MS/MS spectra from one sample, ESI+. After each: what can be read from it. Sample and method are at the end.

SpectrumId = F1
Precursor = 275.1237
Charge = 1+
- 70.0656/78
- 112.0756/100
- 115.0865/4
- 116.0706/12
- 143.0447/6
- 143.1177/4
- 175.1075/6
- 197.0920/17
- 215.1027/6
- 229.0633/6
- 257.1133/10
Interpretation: Ion C11H19N2O6+, likely [M+H]+ of C11H18N2O6; structure open. Likely class: Carboxylic acids and derivatives. (p = 0.98). Retention time: 1.9 min. Energy setting: 30.
Fragment ions: m/z 70.0656 C4H8N+; m/z 112.0756 C6H10NO+; m/z 115.0865 C5H11N2O+; m/z 116.0706 C5H10NO2+; m/z 143.0447 C5H7N2O3+; m/z 143.1177 C7H15N2O+; m/z 175.1075 C7H15N2O3+; m/z 197.0920 C9H13N2O3+ (loss of C2H6O3); m/z 215.1027 C9H15N2O4+ (loss of C2H4O2); m/z 257.1133 C11H17N2O5+ (loss of H2O)
Structure candidates for C11H18N2O6 [M+H]+, most likely first: CC(=O)NCCCC(NC(=O)CCC(=O)O)C(=O)O (in silico) (0.19); CC(=O)NC(CCCNC(=O)CCC(=O)O)C(=O)O (in silico) (0.05); none of these (0.76)

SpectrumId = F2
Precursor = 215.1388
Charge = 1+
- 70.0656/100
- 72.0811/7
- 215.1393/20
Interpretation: Level 2: H-Pro-Val-OH | C10H18N2O3 | [M+H]+ | CC(C)C(NC(=O)C1CCCN1)C(=O)O. Class: Carboxylic acids and derivatives. Retention time: 1.6 min. Energy setting: 30.
Fragment ions: m/z 70.0656 C4H8N+ pyrrolinium (proline/pyrrolidine immonium); m/z 72.0811 C4H10N+ valine immonium; m/z 215.1393 precursor

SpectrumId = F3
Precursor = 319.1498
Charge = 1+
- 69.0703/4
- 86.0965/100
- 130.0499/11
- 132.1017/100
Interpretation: Ion C13H23N2O7+, likely [M+H]+ of C13H22N2O7; structure open. Likely class: Carboxylic acids and derivatives. (p = 0.98). Retention time: 1.5 min. Energy setting: 30.
Fragment ions: m/z 69.0703 C5H9+; m/z 86.0965 C5H12N+; m/z 130.0499 C5H8NO3+; m/z 132.1017 C6H14NO2+

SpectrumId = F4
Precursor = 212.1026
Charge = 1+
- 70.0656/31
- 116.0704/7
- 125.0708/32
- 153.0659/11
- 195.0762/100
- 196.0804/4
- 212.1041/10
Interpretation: Ion C9H14N3O3+, likely [M+H]+ of C9H13N3O3; structure open. Likely class: Carboxylic acids and derivatives. (p = 0.96). Retention time: 1.6 min. Energy setting: 30.
Fragment ions: m/z 70.0656 C4H8N+; m/z 116.0704 C5H10NO2+ (loss of C4H4N2O); m/z 125.0708 C6H9N2O+ (loss of C3H5NO2); m/z 153.0659 C7H9N2O2+ (loss of C2H5NO); m/z 195.0762 C9H11N2O3+ (loss of NH3); m/z 212.1041 precursor
Structure candidates for C9H13N3O3 [M+H]+, most likely first: NC(=O)CC1NC(=O)C2CCCN2C1=O (in silico) (0.12); none of these (0.88)

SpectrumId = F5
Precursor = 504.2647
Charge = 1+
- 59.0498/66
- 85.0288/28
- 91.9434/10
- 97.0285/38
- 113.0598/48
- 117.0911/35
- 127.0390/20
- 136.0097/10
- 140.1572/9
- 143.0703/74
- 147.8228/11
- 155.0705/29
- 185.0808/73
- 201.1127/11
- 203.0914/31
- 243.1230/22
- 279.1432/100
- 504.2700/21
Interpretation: Ion C20H42NO13+, likely [M+NH4]+ of C20H38O13; structure open. (p = 0.77). Retention time: 2.1 min. Energy setting: 30.
Fragment ions: m/z 59.0498 C3H7O+; m/z 85.0288 C4H5O2+; m/z 97.0285 C5H5O2+; m/z 113.0598 C6H9O2+; m/z 117.0911 C6H13O2+; m/z 127.0390 C6H7O3+; m/z 143.0703 C7H11O3+; m/z 155.0705 C8H11O3+; m/z 185.0808 C9H13O4+; m/z 201.1127 C10H17O4+; m/z 203.0914 C9H15O5+; m/z 243.1230 C12H19O5+; m/z 279.1432 C12H23O7+; m/z 504.2700 precursor

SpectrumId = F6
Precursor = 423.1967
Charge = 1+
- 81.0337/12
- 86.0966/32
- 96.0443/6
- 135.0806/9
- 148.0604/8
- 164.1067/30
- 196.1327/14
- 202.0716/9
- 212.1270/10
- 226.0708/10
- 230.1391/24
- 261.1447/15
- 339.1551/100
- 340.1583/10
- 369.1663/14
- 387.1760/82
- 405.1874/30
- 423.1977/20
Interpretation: Ion C17H31N2O10+, likely [M+H]+ of C17H30N2O10; structure open. Likely class: Carboxylic acids and derivatives. (p = 0.98). Retention time: 2.0 min. Energy setting: 30.
Fragment ions: m/z 81.0337 C5H5O+; m/z 86.0966 C5H12N+; m/z 96.0443 C5H6NO+; m/z 135.0806 C9H11O+; m/z 148.0604 C5H10NO4+; m/z 164.1067 C10H14NO+; m/z 196.1327 C11H18NO2+; m/z 202.0716 C8H12NO5+; m/z 226.0708 C10H12NO5+; m/z 230.1391 C11H20NO4+; m/z 261.1447 C11H21N2O5+; m/z 339.1551 C16H23N2O6+ (loss of CH8O4); m/z 369.1663 C17H25N2O7+ (loss of 3 H2O); m/z 387.1760 C17H27N2O8+ (loss of 2 H2O); m/z 405.1874 C17H29N2O9+ (loss of H2O); m/z 423.1977 precursor
Structure candidates for C17H30N2O10 [M+H]+, most likely first: CC(C)CC(NCC(=O)C(O)C(O)C(O)CO)C(=O)NC(CCC(=O)O)C(=O)O (in silico) (0.14); N-Fructosyl isoleucylglutamate, CCC(C)C(NCC1(O)OCC(O)C(O)C1O)C(=O)NC(CCC(=O)O)C(=O)O (0.05); CCC(C)C(NCC(=O)C(O)C(O)C(O)CO)C(=O)NC(CCC(=O)O)C(=O)O (in silico) (0.03); none of these (0.78)

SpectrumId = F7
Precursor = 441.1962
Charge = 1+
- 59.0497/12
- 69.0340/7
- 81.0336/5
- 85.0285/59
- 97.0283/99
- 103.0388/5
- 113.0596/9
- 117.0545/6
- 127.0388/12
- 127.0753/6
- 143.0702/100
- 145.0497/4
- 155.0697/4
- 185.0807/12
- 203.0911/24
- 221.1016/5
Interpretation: Composition C18H33O12+; not identified further. (p = 0.92). Retention time: 2.1 min. Energy setting: 30.
Fragment ions: m/z 59.0497 C3H7O+; m/z 69.0340 C4H5O+; m/z 81.0336 C5H5O+; m/z 85.0285 C4H5O2+; m/z 97.0283 C5H5O2+; m/z 103.0388 C4H7O3+; m/z 113.0596 C6H9O2+; m/z 117.0545 C5H9O3+; m/z 127.0388 C6H7O3+; m/z 127.0753 C7H11O2+; m/z 143.0702 C7H11O3+; m/z 145.0497 C6H9O4+; m/z 155.0697 C8H11O3+; m/z 185.0807 C9H13O4+; m/z 203.0911 C9H15O5+; m/z 221.1016 C9H17O6+

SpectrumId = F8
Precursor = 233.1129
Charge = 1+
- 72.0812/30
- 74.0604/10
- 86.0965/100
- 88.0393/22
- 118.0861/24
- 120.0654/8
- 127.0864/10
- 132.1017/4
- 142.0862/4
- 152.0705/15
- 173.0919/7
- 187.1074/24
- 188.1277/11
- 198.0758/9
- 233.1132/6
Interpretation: Ion C9H17N2O5+, likely [M+H]+ of C9H16N2O5; structure open. Likely class: Carboxylic acids and derivatives. (p = 0.99). Retention time: 1.5 min. Energy setting: 30.
Fragment ions: m/z 72.0812 C4H10N+; m/z 74.0604 C3H8NO+; m/z 86.0965 C5H12N+; m/z 88.0393 C3H6NO2+; m/z 118.0861 C5H12NO2+; m/z 120.0654 C4H10NO3+; m/z 127.0864 C6H11N2O+; m/z 132.1017 C6H14NO2+; m/z 142.0862 C7H12NO2+ (loss of C2H5NO3); m/z 152.0705 C8H10NO2+ (loss of CH7NO3); m/z 173.0919 C7H13N2O3+ (loss of C2H4O2); m/z 187.1074 C8H15N2O3+ (loss of CH2O2); m/z 198.0758 C9H12NO4+ (loss of H2O + NH3); m/z 233.1132 precursor
Structure candidates for C9H16N2O5 [M+H]+, most likely first: Aspartyl-Valine, CC(C)C(NC(=O)C(N)CC(=O)O)C(=O)O (0.18); none of these (0.82)

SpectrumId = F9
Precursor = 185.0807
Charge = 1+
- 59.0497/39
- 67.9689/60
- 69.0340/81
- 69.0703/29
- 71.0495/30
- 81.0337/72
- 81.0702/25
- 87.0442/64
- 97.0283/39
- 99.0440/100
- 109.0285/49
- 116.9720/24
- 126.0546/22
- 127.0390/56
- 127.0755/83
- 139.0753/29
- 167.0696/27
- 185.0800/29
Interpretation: Composition C9H13O4+; not identified further. (p = 0.93). Retention time: 2.1 min. Energy setting: 30.
Fragment ions: m/z 59.0497 C3H7O+; m/z 69.0340 C4H5O+; m/z 69.0703 C5H9+; m/z 71.0495 C4H7O+; m/z 81.0337 C5H5O+; m/z 81.0702 C6H9+; m/z 87.0442 C4H7O2+ (loss of C5H6O2); m/z 97.0283 C5H5O2+ (loss of C4H8O2); m/z 99.0440 C5H7O2+ (loss of C4H6O2); m/z 109.0285 C6H5O2+ (loss of C3H8O2); m/z 127.0390 C6H7O3+ (loss of C3H6O); m/z 127.0755 C7H11O2+ (loss of C2H2O2); m/z 139.0753 C8H11O2+ (loss of CH2O2); m/z 167.0696 C9H11O3+ (loss of H2O); m/z 185.0800 precursor

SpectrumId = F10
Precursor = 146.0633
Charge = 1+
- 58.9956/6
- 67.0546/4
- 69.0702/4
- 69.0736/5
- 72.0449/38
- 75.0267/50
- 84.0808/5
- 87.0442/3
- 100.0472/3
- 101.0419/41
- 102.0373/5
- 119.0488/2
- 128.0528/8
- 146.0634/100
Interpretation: Composition C6H12NOS+; not identified further. (p = 0.97). Retention time: 1.5 min. Energy setting: 30.
Fragment ions: m/z 58.9956 C2H3S+ (loss of C4H9NO); m/z 67.0546 C5H7+ (loss of CH5NOS); m/z 69.0702 C5H9+ (loss of CH3NOS); m/z 72.0449 C3H6NO+ (loss of C3H6S); m/z 75.0267 C3H7S+ (loss of C3H5NO); m/z 84.0808 C5H10N+ (loss of CH2OS); m/z 101.0419 C5H9S+ (loss of CH3NO); m/z 102.0373 C4H8NS+ (loss of C2H4O); m/z 128.0528 C6H10NS+ (loss of H2O); m/z 146.0634 precursor

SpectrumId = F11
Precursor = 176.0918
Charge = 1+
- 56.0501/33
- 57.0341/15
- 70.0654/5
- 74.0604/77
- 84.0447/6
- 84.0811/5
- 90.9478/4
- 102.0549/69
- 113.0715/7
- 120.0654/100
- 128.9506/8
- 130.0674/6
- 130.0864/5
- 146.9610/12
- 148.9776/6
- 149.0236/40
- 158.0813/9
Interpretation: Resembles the [M+H]+ spectrum of 2 -(Butylamido)-4-hydroxybutanoic acid (CCCC(=O)NC(CCO)C(=O)O, m/z 190.1074); the precursor differs by -CH2. Ion C7H14NO4+, neutral C7H13NO4. Suggests one CH2 fewer (demethylated form or lower homolog). The link is tentative. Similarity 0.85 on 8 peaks. Retention time: 1.9 min. Energy setting: 30.
Fragment ions: m/z 56.0501 C3H6N+; m/z 57.0341 C3H5O+; m/z 74.0604 C3H8NO+; m/z 84.0447 C4H6NO+ (loss of C3H8O3); m/z 102.0549 C4H8NO2+ (loss of C3H6O2); m/z 120.0654 C4H10NO3+ (loss of C3H4O); m/z 130.0864 C6H12NO2+ (loss of CH2O2); m/z 158.0813 C7H12NO3+ (loss of H2O)

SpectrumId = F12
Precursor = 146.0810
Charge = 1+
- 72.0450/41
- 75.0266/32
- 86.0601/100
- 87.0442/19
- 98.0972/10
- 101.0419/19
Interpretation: Ion C6H12NO3+, likely [M+H]+ of C6H11NO3; structure open. (p = 0.93). Retention time: 1.7 min. Energy setting: 30.
Fragment ions: m/z 72.0450 C3H6NO+ (loss of C3H6O2); m/z 86.0601 C4H8NO+ (loss of C2H4O2); m/z 87.0442 C4H7O2+ (loss of C2H5NO)
Structure candidates for C6H11NO3 [M+H]+, most likely first: 4-acetamidobutanoate, CC(=O)NCCCC(=O)O (0.47); Methyl aminolevulinate, COC(=O)CCC(=O)CN (0.04); none of these (0.49)

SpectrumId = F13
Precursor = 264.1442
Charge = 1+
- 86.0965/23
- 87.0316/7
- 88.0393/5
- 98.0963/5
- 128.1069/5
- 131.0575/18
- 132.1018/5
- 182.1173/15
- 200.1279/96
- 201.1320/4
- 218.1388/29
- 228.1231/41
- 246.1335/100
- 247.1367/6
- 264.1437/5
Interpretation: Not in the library, but it fragments like a known compound (CC(C)CC(NC(C=O)C(O)C(O)C(O)CO)C(=O)O) offset by -30.0106 = -CH2O. Likely C11H21NO6, observed as [M+H]+. Treat the relationship as a lead only. Retention time: 1.8 min. Energy setting: 30.
Fragment ions: m/z 86.0965 C5H12N+; m/z 88.0393 C3H6NO2+; m/z 98.0963 C6H12N+; m/z 128.1069 C7H14NO+; m/z 132.1018 C6H14NO2+; m/z 182.1173 C10H16NO2+ (loss of CH6O4); m/z 200.1279 C10H18NO3+ (loss of CH2O2 + H2O); m/z 218.1388 C10H20NO4+ (loss of CH2O2); m/z 228.1231 C11H18NO4+ (loss of 2 H2O); m/z 246.1335 C11H20NO5+ (loss of H2O); m/z 264.1437 precursor

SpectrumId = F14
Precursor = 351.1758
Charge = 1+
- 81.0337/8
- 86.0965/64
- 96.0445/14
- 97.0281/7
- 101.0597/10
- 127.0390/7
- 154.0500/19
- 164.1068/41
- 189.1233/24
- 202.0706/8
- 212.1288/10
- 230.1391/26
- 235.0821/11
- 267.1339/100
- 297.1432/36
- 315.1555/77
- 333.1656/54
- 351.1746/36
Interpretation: Ion C14H27N2O8+, likely [M+H]+ of C14H26N2O8; structure open. Likely class: Carboxylic acids and derivatives. (p = 0.98). Retention time: 2.1 min. Energy setting: 30.
Fragment ions: m/z 81.0337 C5H5O+; m/z 86.0965 C5H12N+; m/z 96.0445 C5H6NO+; m/z 97.0281 C5H5O2+; m/z 101.0597 C5H9O2+; m/z 127.0390 C6H7O3+; m/z 154.0500 C7H8NO3+; m/z 164.1068 C10H14NO+; m/z 189.1233 C8H17N2O3+; m/z 202.0706 C8H12NO5+; m/z 212.1288 C11H18NO3+; m/z 230.1391 C11H20NO4+; m/z 235.0821 C9H15O7+; m/z 267.1339 C13H19N2O4+ (loss of CH8O4); m/z 297.1432 C14H21N2O5+ (loss of 3 H2O); m/z 315.1555 C14H23N2O6+ (loss of 2 H2O); m/z 333.1656 C14H25N2O7+ (loss of H2O); m/z 351.1746 precursor
Structure candidates for C14H26N2O8 [M+H]+, most likely first: CC(C)CC(NCC(=O)C(O)C(O)C(O)CO)C(=O)NCC(=O)O (in silico) (0.10); CC(C)CC(NC(C=O)C(O)C(O)C(O)CO)C(=O)NCC(=O)O (in silico) (0.03); none of these (0.87)

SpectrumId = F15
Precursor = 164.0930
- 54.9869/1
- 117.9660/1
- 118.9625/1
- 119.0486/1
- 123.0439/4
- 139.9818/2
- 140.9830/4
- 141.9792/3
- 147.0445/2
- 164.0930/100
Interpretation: Unknown. Retention time: 2.0 min. Energy setting: 30.

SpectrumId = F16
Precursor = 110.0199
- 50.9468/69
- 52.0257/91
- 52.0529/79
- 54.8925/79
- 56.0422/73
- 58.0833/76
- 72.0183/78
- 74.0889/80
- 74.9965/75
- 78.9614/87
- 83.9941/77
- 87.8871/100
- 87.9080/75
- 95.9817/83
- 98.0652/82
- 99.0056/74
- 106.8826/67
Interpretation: Unassigned. Retention time: 1.7 min. Energy setting: 30.

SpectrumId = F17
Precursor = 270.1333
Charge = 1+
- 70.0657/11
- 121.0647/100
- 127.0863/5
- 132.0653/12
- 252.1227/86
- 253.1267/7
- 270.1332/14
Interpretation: Ion C13H20NO5+, likely [M+H]+ of C13H19NO5; structure open. (p = 0.98). Retention time: 1.8 min. Energy setting: 30.
Fragment ions: m/z 70.0657 C4H8N+; m/z 121.0647 C8H9O+; m/z 132.0653 C5H10NO3+; m/z 252.1227 C13H18NO4+ (loss of H2O); m/z 270.1332 precursor

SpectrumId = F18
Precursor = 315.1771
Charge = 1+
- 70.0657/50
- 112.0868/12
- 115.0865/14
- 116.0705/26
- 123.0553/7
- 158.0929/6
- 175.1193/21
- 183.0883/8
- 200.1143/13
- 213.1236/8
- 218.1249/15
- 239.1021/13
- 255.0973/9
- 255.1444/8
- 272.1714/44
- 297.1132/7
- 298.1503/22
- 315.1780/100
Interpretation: Ion C12H23N6O4+, likely [M+H]+ of C12H22N6O4; structure open. Likely class: Polypeptides. (p = 0.98). Retention time: 1.6 min. Energy setting: 30.
Fragment ions: m/z 70.0657 C4H8N+; m/z 112.0868 C5H10N3+; m/z 115.0865 C5H11N2O+; m/z 116.0705 C5H10NO2+; m/z 123.0553 C6H7N2O+; m/z 158.0929 C6H12N3O2+; m/z 175.1193 C6H15N4O2+; m/z 183.0883 C7H11N4O2+; m/z 200.1143 C7H14N5O2+; m/z 213.1236 C10H17N2O3+; m/z 218.1249 C7H16N5O3+ (loss of C5H7NO); m/z 255.0973 C9H13N5O4+•; m/z 255.1444 C11H19N4O3+ (loss of CH4N2O); m/z 272.1714 C11H22N5O3+ (loss of HNCO); m/z 298.1503 C12H20N5O4+ (loss of NH3); m/z 315.1780 precursor

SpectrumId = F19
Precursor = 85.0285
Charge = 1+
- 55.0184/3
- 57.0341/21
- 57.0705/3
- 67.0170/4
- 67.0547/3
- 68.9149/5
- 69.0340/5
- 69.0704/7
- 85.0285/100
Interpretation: Composition C4H5O2+; not identified further. Possibly formed in the source. (p = 0.94). Retention time: 2.1 min. Energy setting: 30.
Fragment ions: m/z 55.0184 C3H3O+ (loss of CH2O); m/z 57.0341 C3H5O+ (loss of CO); m/z 67.0170 C4H3O+ (loss of H2O); m/z 85.0285 precursor

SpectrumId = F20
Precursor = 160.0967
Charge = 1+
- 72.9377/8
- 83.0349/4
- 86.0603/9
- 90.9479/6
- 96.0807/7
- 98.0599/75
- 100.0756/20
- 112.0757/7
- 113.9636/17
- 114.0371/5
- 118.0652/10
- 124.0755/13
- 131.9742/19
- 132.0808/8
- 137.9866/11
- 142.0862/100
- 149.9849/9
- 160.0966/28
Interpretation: Ion C7H14NO3+, likely [M+H]+ of C7H13NO3; structure open. Likely class: Pyrrolidines. (p = 0.95). Retention time: 1.6 min. Energy setting: 30.
Fragment ions: m/z 86.0603 C4H8NO+ (loss of C3H6O2); m/z 96.0807 C6H10N+ (loss of CH2O2 + H2O); m/z 98.0599 C5H8NO+ (loss of C2H6O2); m/z 100.0756 C5H10NO+ (loss of C2H4O2); m/z 112.0757 C6H10NO+ (loss of CH4O2); m/z 124.0755 C7H10NO+ (loss of 2 H2O); m/z 142.0862 C7H12NO2+ (loss of H2O); m/z 160.0966 precursor
Structure candidates for C7H13NO3 [M+H]+, most likely first: 1-(2,3-dihydroxypropyl)pyrrolidin-2-one, O=C1CCCN1CC(O)CO (in silico) (0.17); none of these (0.83)

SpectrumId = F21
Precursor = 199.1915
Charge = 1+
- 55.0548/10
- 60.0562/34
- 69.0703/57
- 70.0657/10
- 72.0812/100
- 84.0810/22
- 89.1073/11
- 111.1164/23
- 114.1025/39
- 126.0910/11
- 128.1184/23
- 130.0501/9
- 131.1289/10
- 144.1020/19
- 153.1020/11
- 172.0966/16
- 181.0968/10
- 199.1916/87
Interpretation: Ion C10H23N4+, likely [M+H]+ of C10H22N4; structure open. Likely class: Organonitrogen compounds. (p = 0.94). Retention time: 2.1 min. Energy setting: 30.
Fragment ions: m/z 55.0548 C4H7+; m/z 69.0703 C5H9+; m/z 70.0657 C4H8N+; m/z 72.0812 C4H10N+; m/z 84.0810 C5H10N+; m/z 89.1073 C4H13N2+; m/z 111.1164 C8H15+ (loss of C2H8N4); m/z 114.1025 C5H12N3+ (loss of C5H11N); m/z 128.1184 C6H14N3+ (loss of C4H9N); m/z 131.1289 C5H15N4+ (loss of C5H8); m/z 199.1916 precursor
Structure candidates for C10H22N4 [M+H]+, most likely first: 1-(4-aminobutyl)-2-(3-methylbut-2-enyl)guanidine, CC(C)=CCNC(=N)NCCCCN (0.53); C=CC(C)(C)NC(=N)NCCCCN (in silico) (0.04); none of these (0.43)

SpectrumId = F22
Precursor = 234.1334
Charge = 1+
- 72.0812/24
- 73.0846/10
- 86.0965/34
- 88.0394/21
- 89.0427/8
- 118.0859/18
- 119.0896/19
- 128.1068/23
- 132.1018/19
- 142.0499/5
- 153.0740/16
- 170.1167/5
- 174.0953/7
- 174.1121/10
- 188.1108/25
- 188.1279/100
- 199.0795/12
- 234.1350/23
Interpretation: Composition C10H20NO5+; not identified further. Likely class: Carboxylic acids and derivatives. (p = 0.99). Retention time: 1.6 min. Energy setting: 30.
Fragment ions: m/z 72.0812 C4H10N+; m/z 86.0965 C5H12N+; m/z 88.0394 C3H6NO2+; m/z 118.0859 C5H12NO2+; m/z 128.1068 C7H14NO+; m/z 132.1018 C6H14NO2+; m/z 170.1167 C9H16NO2+ (loss of CH2O2 + H2O); m/z 174.1121 C8H16NO3+ (loss of C2H4O2); m/z 188.1279 C9H18NO3+ (loss of CH2O2); m/z 234.1350 precursor

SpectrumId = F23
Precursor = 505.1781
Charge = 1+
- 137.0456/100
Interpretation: Composition C20H25N8O8+; not identified further. Likely class: Purine nucleosides. (p = 0.98). Retention time: 1.7 min. Energy setting: 30.
Fragment ions: m/z 137.0456 C5H5N4O+
Structure candidates for C10H12N4O4 [2M+H]+, most likely first: Deoxyinosine, O=c1[nH]cnc2c1ncn2C1CC(O)C(CO)O1 (0.30); none of these (0.70)

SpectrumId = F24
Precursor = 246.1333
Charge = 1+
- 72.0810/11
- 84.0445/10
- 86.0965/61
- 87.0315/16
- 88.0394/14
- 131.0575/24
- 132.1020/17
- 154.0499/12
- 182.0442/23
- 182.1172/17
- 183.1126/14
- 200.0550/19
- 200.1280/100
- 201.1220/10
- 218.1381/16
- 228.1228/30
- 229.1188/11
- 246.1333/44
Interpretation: Ion C11H20NO5+, likely [M+H]+ of C11H19NO5; structure open. Likely class: Carboxylic acids and derivatives. (p = 0.82). Retention time: 1.7 min. Energy setting: 30.
Fragment ions: m/z 72.0810 C4H10N+; m/z 84.0445 C4H6NO+; m/z 86.0965 C5H12N+; m/z 88.0394 C3H6NO2+; m/z 132.1020 C6H14NO2+; m/z 182.1172 C10H16NO2+ (loss of CH2O2 + H2O); m/z 200.1280 C10H18NO3+ (loss of CH2O2); m/z 218.1381 C10H20NO4+ (loss of CO); m/z 228.1228 C11H18NO4+ (loss of H2O); m/z 246.1333 precursor

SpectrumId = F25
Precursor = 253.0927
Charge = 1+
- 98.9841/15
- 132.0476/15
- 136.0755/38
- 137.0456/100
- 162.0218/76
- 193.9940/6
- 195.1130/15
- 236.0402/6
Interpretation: Ion C10H13N4O4+, likely [M+H]+ of C10H12N4O4; structure open. (p = 0.95). Retention time: 1.6 min. Energy setting: 30.
Fragment ions: m/z 136.0755 C8H10NO+; m/z 137.0456 C5H5N4O+
Structure candidates for C10H12N4O4 [M+H]+, most likely first: Deoxyinosine, O=c1[nH]cnc2c1ncn2C1CC(O)C(CO)O1 (0.30); none of these (0.70)

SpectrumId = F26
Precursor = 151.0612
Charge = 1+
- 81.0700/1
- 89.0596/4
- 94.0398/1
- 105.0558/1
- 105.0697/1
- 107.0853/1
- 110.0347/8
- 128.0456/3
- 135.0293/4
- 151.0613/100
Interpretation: Composition C6H7N4O+; not identified further. Likely class: Imidazopyrimidines. (p = 0.99). Retention time: 1.5 min. Energy setting: 30.
Fragment ions: m/z 94.0398 C4H4N3+ (loss of C2H3NO); m/z 110.0347 C4H4N3O+ (loss of C2H3N); m/z 135.0293 C5H3N4O+ (loss of CH4); m/z 151.0613 precursor

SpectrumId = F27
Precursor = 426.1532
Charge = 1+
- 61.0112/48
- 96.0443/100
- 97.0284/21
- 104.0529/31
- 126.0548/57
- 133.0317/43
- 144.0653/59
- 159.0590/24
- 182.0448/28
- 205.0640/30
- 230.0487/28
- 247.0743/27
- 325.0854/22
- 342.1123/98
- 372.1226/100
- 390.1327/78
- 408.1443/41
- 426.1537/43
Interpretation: Ion C15H28N3O9S+, likely [M+H]+ of C15H27N3O9S; structure open. (p = 0.95). Retention time: 1.5 min. Energy setting: 30.
Fragment ions: m/z 61.0112 C2H5S+; m/z 96.0443 C5H6NO+; m/z 97.0284 C5H5O2+; m/z 104.0529 C4H10NS+; m/z 126.0548 C6H8NO2+; m/z 133.0317 C5H9O2S+; m/z 144.0653 C6H10NO3+; m/z 159.0590 C6H11N2OS+; m/z 182.0448 C8H8NO4+; m/z 230.0487 C9H12NO4S+; m/z 247.0743 C9H15N2O4S+; m/z 325.0854 C14H17N2O5S+; m/z 342.1123 C14H20N3O5S+ (loss of CH8O4); m/z 372.1226 C15H22N3O6S+ (loss of 3 H2O); m/z 390.1327 C15H24N3O7S+ (loss of 2 H2O); m/z 408.1443 C15H26N3O8S+ (loss of H2O); m/z 426.1537 precursor

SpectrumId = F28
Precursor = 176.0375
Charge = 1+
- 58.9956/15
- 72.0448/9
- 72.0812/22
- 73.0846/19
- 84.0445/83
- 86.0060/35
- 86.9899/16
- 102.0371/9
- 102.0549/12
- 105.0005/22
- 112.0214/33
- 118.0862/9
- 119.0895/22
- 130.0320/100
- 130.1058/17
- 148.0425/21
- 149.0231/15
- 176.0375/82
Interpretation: Composition C6H10NO3S+; not identified further. Likely class: Carboxylic acids and derivatives. (p = 0.99). Retention time: 1.5 min. Energy setting: 30.
Fragment ions: m/z 58.9956 C2H3S+; m/z 72.0448 C3H6NO+; m/z 72.0812 C4H10N+; m/z 84.0445 C4H6NO+ (loss of C2H4O2S); m/z 86.0060 C3H4NS+ (loss of C3H6O3); m/z 86.9899 C3H3OS+ (loss of C3H7NO2); m/z 102.0371 C4H8NS+ (loss of C2H2O3); m/z 102.0549 C4H8NO2+ (loss of C2H2OS); m/z 105.0005 C3H5O2S+ (loss of C3H5NO); m/z 112.0214 C5H6NS+ (loss of CH2O2 + H2O); m/z 130.0320 C5H8NOS+ (loss of CH2O2); m/z 148.0425 C5H10NO2S+ (loss of CO); m/z 176.0375 precursor

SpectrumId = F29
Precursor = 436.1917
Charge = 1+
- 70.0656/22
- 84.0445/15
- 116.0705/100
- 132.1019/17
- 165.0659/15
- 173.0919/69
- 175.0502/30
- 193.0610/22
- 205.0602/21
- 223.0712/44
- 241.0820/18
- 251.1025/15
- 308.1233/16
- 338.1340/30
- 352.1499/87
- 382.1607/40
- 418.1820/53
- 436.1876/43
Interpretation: Ion C17H30N3O10+, likely [M+H]+ of C17H29N3O10; structure open. (p = 0.77). Retention time: 1.6 min. Energy setting: 30.
Fragment ions: m/z 70.0656 C4H8N+; m/z 84.0445 C4H6NO+; m/z 116.0705 C5H10NO2+; m/z 132.1019 C6H14NO2+; m/z 165.0659 C8H9N2O2+; m/z 173.0919 C7H13N2O3+; m/z 175.0502 C9H7N2O2+; m/z 193.0610 C9H9N2O3+; m/z 205.0602 C10H9N2O3+; m/z 223.0712 C10H11N2O4+; m/z 241.0820 C10H13N2O5+; m/z 308.1233 C14H18N3O5+; m/z 338.1340 C15H20N3O6+ (loss of C2H10O4); m/z 352.1499 C16H22N3O6+ (loss of CH8O4); m/z 382.1607 C17H24N3O7+ (loss of 3 H2O); m/z 418.1820 C17H28N3O9+ (loss of H2O); m/z 436.1876 precursor
Structure candidates for C17H29N3O10 [M+H]+, most likely first: CC(O)C(NCC(=O)C(O)C(O)C(O)CO)C(=O)NCC(=O)N1CCCC1C(=O)O (in silico) (0.10); none of these (0.90)

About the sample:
Acquired on: Thermo Scientific Q Exactive Plus
Repository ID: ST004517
